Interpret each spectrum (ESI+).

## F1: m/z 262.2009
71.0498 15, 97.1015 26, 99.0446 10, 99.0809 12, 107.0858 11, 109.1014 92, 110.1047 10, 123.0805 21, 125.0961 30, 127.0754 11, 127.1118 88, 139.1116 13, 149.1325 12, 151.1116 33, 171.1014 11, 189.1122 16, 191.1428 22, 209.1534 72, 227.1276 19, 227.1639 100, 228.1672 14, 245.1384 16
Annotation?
C13H28NO4+; most likely C13H24O4 as [M+NH4]+. No structure assigned. RT = 2.8 min.
Ranked candidates for C13H24O4 [M+NH4]+: CC(=O)CCC(O)C1(C)CCC(C(C)(C)O)O1, p=0.11; not listed, p=0.89
Peaks: m/z 227.1639 C13H23O3+; m/z 209.1534 C13H21O2+; m/z 191.1428 C13H19O+; m/z 189.1122 C9H17O4+; m/z 151.1116 C10H15O+; m/z 149.1325 C11H17+; m/z 139.1116 C9H15O+; m/z 127.1118 C8H15O+; m/z 127.0754 C7H11O2+; m/z 125.0961 C8H13O+; m/z 123.0805 C8H11O+; m/z 109.1014 C8H13+; m/z 107.0858 C8H11+; m/z 99.0809 C6H11O+; m/z 99.0446 C5H7O2+; m/z 97.1015 C7H13+; m/z 71.0498 C4H7O+

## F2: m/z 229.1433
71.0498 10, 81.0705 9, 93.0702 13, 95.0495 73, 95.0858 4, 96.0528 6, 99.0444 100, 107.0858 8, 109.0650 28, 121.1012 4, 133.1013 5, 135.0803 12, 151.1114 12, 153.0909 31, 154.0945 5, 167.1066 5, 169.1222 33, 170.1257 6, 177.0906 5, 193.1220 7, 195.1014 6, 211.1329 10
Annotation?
C12H21O4+; most likely C12H20O4 as [M+H]+. No structure assigned. RT = 2.3 min.
Peaks: m/z 211.1329 C12H19O3+; m/z 195.1014 C11H15O3+; m/z 193.1220 C12H17O2+; m/z 177.0906 C11H13O2+; m/z 169.1222 C10H17O2+; m/z 167.1066 C10H15O2+; m/z 153.0909 C9H13O2+; m/z 151.1114 C10H15O+; m/z 135.0803 C9H11O+; m/z 133.1013 C10H13+; m/z 121.1012 C9H13+; m/z 109.0650 C7H9O+; m/z 107.0858 C8H11+; m/z 99.0444 C5H7O2+; m/z 95.0858 C7H11+; m/z 95.0495 C6H7O+; m/z 93.0702 C7H9+; m/z 81.0705 C6H9+; m/z 71.0498 C4H7O+

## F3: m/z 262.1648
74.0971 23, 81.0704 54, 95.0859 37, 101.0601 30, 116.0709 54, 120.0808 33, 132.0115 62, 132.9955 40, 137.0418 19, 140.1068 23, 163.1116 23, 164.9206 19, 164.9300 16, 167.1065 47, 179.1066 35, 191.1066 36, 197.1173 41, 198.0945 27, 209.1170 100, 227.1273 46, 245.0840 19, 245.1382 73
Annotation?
Composition C12H24NO5+; not identified further. RT = 2.3 min.
Peaks: m/z 245.1382 C12H21O5+; m/z 227.1273 C12H19O4+; m/z 209.1170 C12H17O3+; m/z 197.1173 C11H17O3+; m/z 191.1066 C12H15O2+; m/z 179.1066 C11H15O2+; m/z 167.1065 C10H15O2+; m/z 163.1116 C11H15O+; m/z 101.0601 C5H9O2+; m/z 95.0859 C7H11+; m/z 81.0704 C6H9+

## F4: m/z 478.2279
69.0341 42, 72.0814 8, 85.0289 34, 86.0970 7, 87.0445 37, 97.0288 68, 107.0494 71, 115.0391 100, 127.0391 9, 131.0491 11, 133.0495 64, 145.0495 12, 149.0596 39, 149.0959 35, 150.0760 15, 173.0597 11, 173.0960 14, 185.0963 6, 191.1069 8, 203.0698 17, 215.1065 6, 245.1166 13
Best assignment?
Composition C21H36NO11+; not identified further. RT = 2.5 min.
Peaks: m/z 215.1065 C14H15O2+; m/z 203.0698 C12H11O3+; m/z 191.1069 C12H15O2+; m/z 185.0963 C13H13O+; m/z 173.0960 C12H13O+; m/z 173.0597 C11H9O2+; m/z 150.0760 C5H12NO4+; m/z 149.0959 C10H13O+; m/z 149.0596 C9H9O2+; m/z 145.0495 C6H9O4+; m/z 133.0495 C5H9O4+; m/z 131.0491 C9H7O+; m/z 127.0391 C6H7O3+; m/z 115.0391 C5H7O3+; m/z 107.0494 C7H7O+; m/z 97.0288 C5H5O2+; m/z 87.0445 C4H7O2+; m/z 85.0289 C4H5O2+; m/z 69.0341 C4H5O+

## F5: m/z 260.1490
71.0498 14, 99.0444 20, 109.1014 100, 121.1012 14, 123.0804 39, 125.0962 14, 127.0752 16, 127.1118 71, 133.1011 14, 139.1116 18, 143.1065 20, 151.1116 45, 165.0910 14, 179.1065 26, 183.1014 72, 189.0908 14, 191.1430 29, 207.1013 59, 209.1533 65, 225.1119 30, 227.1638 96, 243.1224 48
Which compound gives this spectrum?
C12H22NO5+; most likely C12H18O5 as [M+NH4]+. No structure assigned. RT = 2.8 min.
Peaks: m/z 243.1224 C12H19O5+; m/z 225.1119 C12H17O4+; m/z 207.1013 C12H15O3+; m/z 189.0908 C12H13O2+; m/z 183.1014 C10H15O3+; m/z 179.1065 C11H15O2+; m/z 165.0910 C10H13O2+; m/z 151.1116 C10H15O+; m/z 143.1065 C8H15O2+; m/z 139.1116 C9H15O+; m/z 133.1011 C10H13+; m/z 127.1118 C8H15O+; m/z 127.0752 C7H11O2+; m/z 125.0962 C8H13O+; m/z 123.0804 C8H11O+; m/z 121.1012 C9H13+; m/z 109.1014 C8H13+; m/z 99.0444 C5H7O2+; m/z 71.0498 C4H7O+

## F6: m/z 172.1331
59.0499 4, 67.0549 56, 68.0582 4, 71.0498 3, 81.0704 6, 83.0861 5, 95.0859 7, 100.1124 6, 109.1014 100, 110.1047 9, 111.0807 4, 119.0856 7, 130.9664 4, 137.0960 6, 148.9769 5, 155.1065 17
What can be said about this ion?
C9H18NO2+; most likely C9H14O2 as [M+NH4]+. No structure assigned. RT = 2.4 min.
Peaks: m/z 155.1065 C9H15O2+; m/z 137.0960 C9H13O+; m/z 119.0856 C9H11+; m/z 109.1014 C8H13+; m/z 95.0859 C7H11+; m/z 83.0861 C6H11+; m/z 81.0704 C6H9+; m/z 67.0549 C5H7+

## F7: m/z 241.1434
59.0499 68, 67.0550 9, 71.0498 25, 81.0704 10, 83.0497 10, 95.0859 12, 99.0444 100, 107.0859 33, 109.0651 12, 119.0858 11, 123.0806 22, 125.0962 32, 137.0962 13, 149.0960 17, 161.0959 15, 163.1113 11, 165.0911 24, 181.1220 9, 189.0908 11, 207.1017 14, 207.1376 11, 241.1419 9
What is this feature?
Composition C13H21O4+; not identified further. RT = 2.7 min.
Peaks: m/z 241.1419 C13H21O4+ (precursor); m/z 207.1017 C12H15O3+; m/z 189.0908 C12H13O2+; m/z 181.1220 C11H17O2+; m/z 165.0911 C10H13O2+; m/z 163.1113 C11H15O+; m/z 161.0959 C11H13O+; m/z 149.0960 C10H13O+; m/z 137.0962 C9H13O+; m/z 125.0962 C8H13O+; m/z 123.0806 C8H11O+; m/z 119.0858 C9H11+; m/z 109.0651 C7H9O+; m/z 107.0859 C8H11+; m/z 99.0444 C5H7O2+; m/z 95.0859 C7H11+; m/z 83.0497 C5H7O+; m/z 81.0704 C6H9+; m/z 71.0498 C4H7O+; m/z 67.0550 C5H7+; m/z 59.0499 C3H7O+

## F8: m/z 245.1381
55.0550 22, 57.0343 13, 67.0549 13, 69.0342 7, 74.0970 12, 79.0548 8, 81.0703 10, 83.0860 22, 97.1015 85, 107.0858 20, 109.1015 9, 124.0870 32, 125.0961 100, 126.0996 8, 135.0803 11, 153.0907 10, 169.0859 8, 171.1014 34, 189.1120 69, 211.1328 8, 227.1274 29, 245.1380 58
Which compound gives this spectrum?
Composition C12H21O5+; not identified further. RT = 2.8 min.
Peaks: m/z 245.1380 C12H21O5+ (precursor); m/z 227.1274 C12H19O4+; m/z 189.1120 C9H17O4+; m/z 171.1014 C9H15O3+; m/z 169.0859 C9H13O3+; m/z 153.0907 C9H13O2+; m/z 135.0803 C9H11O+; m/z 125.0961 C8H13O+; m/z 109.1015 C8H13+; m/z 107.0858 C8H11+; m/z 97.1015 C7H13+; m/z 83.0860 C6H11+; m/z 81.0703 C6H9+; m/z 79.0548 C6H7+; m/z 69.0342 C4H5O+; m/z 67.0549 C5H7+; m/z 57.0343 C3H5O+; m/z 55.0550 C4H7+

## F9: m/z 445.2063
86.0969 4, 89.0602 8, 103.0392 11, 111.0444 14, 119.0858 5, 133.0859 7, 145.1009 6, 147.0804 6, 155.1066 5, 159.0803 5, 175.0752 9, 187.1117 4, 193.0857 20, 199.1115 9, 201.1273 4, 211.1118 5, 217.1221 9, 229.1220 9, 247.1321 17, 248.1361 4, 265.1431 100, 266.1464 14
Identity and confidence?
C21H32O10, [M+H]+: C1(O)C(O)C(CO)OC(OC2CC3(C)COC(C)(C2)C3(O)C=CC(C)=CC(=O)O)C1O or an isomer (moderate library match). RT = 2.5 min.
Peaks: m/z 265.1431 C15H21O4+; m/z 229.1220 C15H17O2+; m/z 217.1221 C14H17O2+; m/z 211.1118 C15H15O+; m/z 201.1273 C14H17O+; m/z 199.1115 C14H15O+; m/z 193.0857 C11H13O3+; m/z 187.1117 C13H15O+; m/z 175.0752 C11H11O2+; m/z 159.0803 C11H11O+; m/z 147.0804 C10H11O+; m/z 145.1009 C11H13+; m/z 119.0858 C9H11+; m/z 111.0444 C6H7O2+

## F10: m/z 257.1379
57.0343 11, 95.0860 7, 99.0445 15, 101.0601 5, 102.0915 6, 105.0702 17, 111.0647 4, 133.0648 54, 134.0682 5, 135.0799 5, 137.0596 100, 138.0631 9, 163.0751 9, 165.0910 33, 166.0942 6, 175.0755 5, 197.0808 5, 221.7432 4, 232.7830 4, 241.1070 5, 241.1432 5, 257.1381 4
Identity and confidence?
C13H21O5+; most likely C13H20O5 as [M+H]+. No structure assigned. RT = 2.4 min.
Ranked candidates for C13H20O5 [M+H]+: 2-[4-(3-Hydroxypropyl)-2-methoxyphenoxy]-1,3-propanediol, COc1cc(CCCO)ccc1OC(CO)CO, p=0.17; not listed, p=0.83
Peaks: m/z 257.1381 C13H21O5+ (precursor); m/z 241.1070 C12H17O5+; m/z 197.0808 C10H13O4+; m/z 175.0755 C11H11O2+; m/z 165.0910 C10H13O2+; m/z 163.0751 C10H11O2+; m/z 137.0596 C8H9O2+; m/z 135.0799 C9H11O+; m/z 133.0648 C9H9O+; m/z 105.0702 C8H9+; m/z 101.0601 C5H9O2+; m/z 99.0445 C5H7O2+; m/z 95.0860 C7H11+; m/z 57.0343 C3H5O+

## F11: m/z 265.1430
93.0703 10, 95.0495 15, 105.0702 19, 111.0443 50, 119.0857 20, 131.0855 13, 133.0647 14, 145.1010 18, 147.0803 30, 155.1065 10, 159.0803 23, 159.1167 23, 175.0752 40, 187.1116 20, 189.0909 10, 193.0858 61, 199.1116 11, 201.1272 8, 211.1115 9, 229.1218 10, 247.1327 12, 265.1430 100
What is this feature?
Composition C15H21O4+; not identified further. RT = 2.5 min.
Peaks: m/z 265.1430 C15H21O4+ (precursor); m/z 247.1327 C15H19O3+; m/z 229.1218 C15H17O2+; m/z 211.1115 C15H15O+; m/z 201.1272 C14H17O+; m/z 199.1116 C14H15O+; m/z 193.0858 C11H13O3+; m/z 189.0909 C12H13O2+; m/z 187.1116 C13H15O+; m/z 175.0752 C11H11O2+; m/z 159.1167 C12H15+; m/z 159.0803 C11H11O+; m/z 155.1065 C9H15O2+; m/z 147.0803 C10H11O+; m/z 145.1010 C11H13+; m/z 133.0647 C9H9O+; m/z 131.0855 C10H11+; m/z 119.0857 C9H11+; m/z 111.0443 C6H7O2+; m/z 105.0702 C8H9+; m/z 95.0495 C6H7O+; m/z 93.0703 C7H9+

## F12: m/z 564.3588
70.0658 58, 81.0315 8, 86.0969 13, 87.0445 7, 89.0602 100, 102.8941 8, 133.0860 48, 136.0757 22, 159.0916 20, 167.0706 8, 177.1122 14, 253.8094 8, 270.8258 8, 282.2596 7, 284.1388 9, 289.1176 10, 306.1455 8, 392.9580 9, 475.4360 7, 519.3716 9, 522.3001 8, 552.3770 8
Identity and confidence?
Composition C24H54NO13+; not identified further. RT = 2.7 min.
Peaks: m/z 177.1122 C8H17O4+; m/z 167.0706 C9H11O3+; m/z 133.0860 C6H13O3+; m/z 89.0602 C4H9O2+; m/z 87.0445 C4H7O2+

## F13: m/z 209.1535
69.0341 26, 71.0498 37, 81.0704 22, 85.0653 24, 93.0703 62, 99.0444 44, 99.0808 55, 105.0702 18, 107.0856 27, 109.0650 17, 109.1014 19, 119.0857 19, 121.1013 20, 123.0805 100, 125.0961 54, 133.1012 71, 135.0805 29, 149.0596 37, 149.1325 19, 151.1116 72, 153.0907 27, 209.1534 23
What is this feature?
Composition C13H21O2+; not identified further. RT = 2.7 min.
Peaks: m/z 209.1534 C13H21O2+ (precursor); m/z 153.0907 C9H13O2+; m/z 151.1116 C10H15O+; m/z 149.1325 C11H17+; m/z 135.0805 C9H11O+; m/z 133.1012 C10H13+; m/z 125.0961 C8H13O+; m/z 123.0805 C8H11O+; m/z 121.1013 C9H13+; m/z 119.0857 C9H11+; m/z 109.1014 C8H13+; m/z 109.0650 C7H9O+; m/z 107.0856 C8H11+; m/z 105.0702 C8H9+; m/z 99.0808 C6H11O+; m/z 99.0444 C5H7O2+; m/z 93.0703 C7H9+; m/z 85.0653 C5H9O+; m/z 81.0704 C6H9+; m/z 71.0498 C4H7O+; m/z 69.0341 C4H5O+

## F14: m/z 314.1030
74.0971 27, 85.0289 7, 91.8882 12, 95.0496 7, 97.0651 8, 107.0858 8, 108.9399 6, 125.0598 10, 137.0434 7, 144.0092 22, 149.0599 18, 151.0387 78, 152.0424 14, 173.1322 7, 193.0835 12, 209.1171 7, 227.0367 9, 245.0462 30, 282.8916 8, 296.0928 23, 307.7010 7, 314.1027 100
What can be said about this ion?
C12H21NNaO5S+; most likely C12H21NO5S as [M+Na]+. No structure assigned. Class: Carboxylic acids and derivatives. RT = 2.8 min.
Peaks: m/z 314.1027 C12H21NNaO5S+ (precursor); m/z 296.0928 C12H19NNaO4S+; m/z 245.0462 C8H14NaO5S+; m/z 227.0367 C10H11O4S+; m/z 209.1171 C12H17O3+; m/z 193.0835 C9H14NaO3+; m/z 151.0387 C8H7O3+; m/z 149.0599 C9H9O2+; m/z 125.0598 C7H9O2+; m/z 107.0858 C8H11+; m/z 97.0651 C6H9O+; m/z 95.0496 C6H7O+; m/z 85.0289 C4H5O2+; m/z 74.0971 C4H12N+

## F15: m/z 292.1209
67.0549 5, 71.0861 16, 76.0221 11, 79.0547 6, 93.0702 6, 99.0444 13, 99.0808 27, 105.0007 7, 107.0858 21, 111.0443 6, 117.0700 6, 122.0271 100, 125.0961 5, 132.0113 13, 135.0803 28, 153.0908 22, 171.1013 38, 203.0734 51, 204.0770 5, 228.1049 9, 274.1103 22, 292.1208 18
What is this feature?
C12H22NO5S+; most likely C12H21NO5S as [M+H]+. No structure assigned. Class: Carboxylic acids and derivatives. RT = 2.8 min.
Peaks: m/z 292.1208 C12H22NO5S+ (precursor); m/z 274.1103 C12H20NO4S+; m/z 228.1049 C11H18NO2S+; m/z 203.0734 C9H15O3S+; m/z 171.1013 C9H15O3+; m/z 153.0908 C9H13O2+; m/z 135.0803 C9H11O+; m/z 132.0113 C4H6NO2S+; m/z 125.0961 C8H13O+; m/z 122.0271 C3H8NO2S+; m/z 117.0700 C9H9+; m/z 111.0443 C6H7O2+; m/z 107.0858 C8H11+; m/z 105.0007 C3H5O2S+; m/z 99.0808 C6H11O+; m/z 99.0444 C5H7O2+; m/z 93.0702 C7H9+; m/z 79.0547 C6H7+; m/z 76.0221 C2H6NS+; m/z 71.0861 C5H11+; m/z 67.0549 C5H7+

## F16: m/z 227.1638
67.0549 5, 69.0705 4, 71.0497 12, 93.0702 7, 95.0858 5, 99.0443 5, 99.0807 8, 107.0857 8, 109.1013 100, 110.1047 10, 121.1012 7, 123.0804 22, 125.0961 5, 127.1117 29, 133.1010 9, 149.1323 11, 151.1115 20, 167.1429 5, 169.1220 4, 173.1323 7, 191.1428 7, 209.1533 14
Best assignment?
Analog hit: 6-[(2Z)-pent-2-en-1-yl]oxan-2-one | CCC=CCC1CCCC(=O)O1 | [M+H]+ | delta +58.0419 | +C3H6O. (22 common, 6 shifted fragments) Formula C13H22O3, [M+H]+. The link is tentative. RT = 2.8 min.
Peaks: m/z 209.1533 C13H21O2+; m/z 191.1428 C13H19O+; m/z 169.1220 C10H17O2+; m/z 167.1429 C11H19O+; m/z 151.1115 C10H15O+; m/z 133.1010 C10H13+; m/z 127.1117 C8H15O+; m/z 125.0961 C8H13O+; m/z 123.0804 C8H11O+; m/z 109.1013 C8H13+; m/z 107.0857 C8H11+; m/z 99.0443 C5H7O2+; m/z 95.0858 C7H11+; m/z 93.0702 C7H9+; m/z 71.0497 C4H7O+; m/z 69.0705 C5H9+; m/z 67.0549 C5H7+

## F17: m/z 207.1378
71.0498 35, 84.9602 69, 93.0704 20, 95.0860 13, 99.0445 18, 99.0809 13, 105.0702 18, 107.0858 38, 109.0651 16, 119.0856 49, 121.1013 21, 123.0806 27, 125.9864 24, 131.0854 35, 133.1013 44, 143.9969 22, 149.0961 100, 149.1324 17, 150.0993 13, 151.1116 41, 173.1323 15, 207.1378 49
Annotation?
Composition C13H19O2+; not identified further. RT = 2.5 min.
Peaks: m/z 207.1378 C13H19O2+ (precursor); m/z 151.1116 C10H15O+; m/z 149.1324 C11H17+; m/z 149.0961 C10H13O+; m/z 133.1013 C10H13+; m/z 131.0854 C10H11+; m/z 123.0806 C8H11O+; m/z 121.1013 C9H13+; m/z 119.0856 C9H11+; m/z 109.0651 C7H9O+; m/z 107.0858 C8H11+; m/z 105.0702 C8H9+; m/z 99.0809 C6H11O+; m/z 99.0445 C5H7O2+; m/z 95.0860 C7H11+; m/z 93.0704 C7H9+; m/z 71.0498 C4H7O+

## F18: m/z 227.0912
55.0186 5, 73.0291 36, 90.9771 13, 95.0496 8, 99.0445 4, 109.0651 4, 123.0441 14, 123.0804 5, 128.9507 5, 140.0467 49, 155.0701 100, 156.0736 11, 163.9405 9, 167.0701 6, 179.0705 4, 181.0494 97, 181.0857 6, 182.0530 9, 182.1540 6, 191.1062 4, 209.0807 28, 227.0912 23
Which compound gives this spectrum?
C11H15O5+; most likely C11H14O5 as [M+H]+. No structure assigned. Class: Organooxygen compounds. RT = 2.4 min.
Ranked candidates for C11H14O5 [M+H]+: COc1cc(C(=O)CCO)cc(OC)c1O, p=0.44; COc1cc(C(=O)CCO)cc(CO)c1O, p=0.03; not listed, p=0.53
Peaks: m/z 227.0912 C11H15O5+ (precursor); m/z 209.0807 C11H13O4+; m/z 181.0857 C10H13O3+; m/z 181.0494 C9H9O4+; m/z 179.0705 C10H11O3+; m/z 167.0701 C9H11O3+; m/z 155.0701 C8H11O3+; m/z 140.0467 C7H8O3+•; m/z 123.0804 C8H11O+; m/z 123.0441 C7H7O2+; m/z 95.0496 C6H7O+; m/z 73.0291 C3H5O2+; m/z 55.0186 C3H3O+

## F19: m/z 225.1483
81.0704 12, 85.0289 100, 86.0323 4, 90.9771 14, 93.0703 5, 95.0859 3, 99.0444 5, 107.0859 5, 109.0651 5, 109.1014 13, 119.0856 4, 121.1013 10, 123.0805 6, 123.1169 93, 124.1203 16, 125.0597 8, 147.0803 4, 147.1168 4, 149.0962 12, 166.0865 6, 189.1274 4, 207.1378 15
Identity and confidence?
Composition C13H21O3+; not identified further. RT = 2.3 min.
Peaks: m/z 207.1378 C13H19O2+; m/z 189.1274 C13H17O+; m/z 149.0962 C10H13O+; m/z 147.0803 C10H11O+; m/z 125.0597 C7H9O2+; m/z 123.1169 C9H15+; m/z 123.0805 C8H11O+; m/z 121.1013 C9H13+; m/z 119.0856 C9H11+; m/z 109.1014 C8H13+; m/z 109.0651 C7H9O+; m/z 107.0859 C8H11+; m/z 99.0444 C5H7O2+; m/z 93.0703 C7H9+; m/z 85.0289 C4H5O2+; m/z 81.0704 C6H9+

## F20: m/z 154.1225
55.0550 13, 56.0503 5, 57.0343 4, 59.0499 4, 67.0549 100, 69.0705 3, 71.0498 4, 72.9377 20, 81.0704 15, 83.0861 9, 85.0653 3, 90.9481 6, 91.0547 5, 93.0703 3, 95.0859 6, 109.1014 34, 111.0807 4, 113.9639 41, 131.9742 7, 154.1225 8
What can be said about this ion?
Composition C9H16NO+; not identified further. RT = 2.6 min.
Peaks: m/z 154.1225 C9H16NO+ (precursor); m/z 111.0807 C7H11O+; m/z 109.1014 C8H13+; m/z 95.0859 C7H11+; m/z 91.0547 C7H7+; m/z 83.0861 C6H11+; m/z 81.0704 C6H9+; m/z 71.0498 C4H7O+; m/z 67.0549 C5H7+; m/z 56.0503 C3H6N+; m/z 55.0550 C4H7+

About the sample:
Organism: Homo sapiens
Instrument: Q Exactive
Study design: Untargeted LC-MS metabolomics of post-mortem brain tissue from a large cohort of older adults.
This injection: material: brain tissue
Project: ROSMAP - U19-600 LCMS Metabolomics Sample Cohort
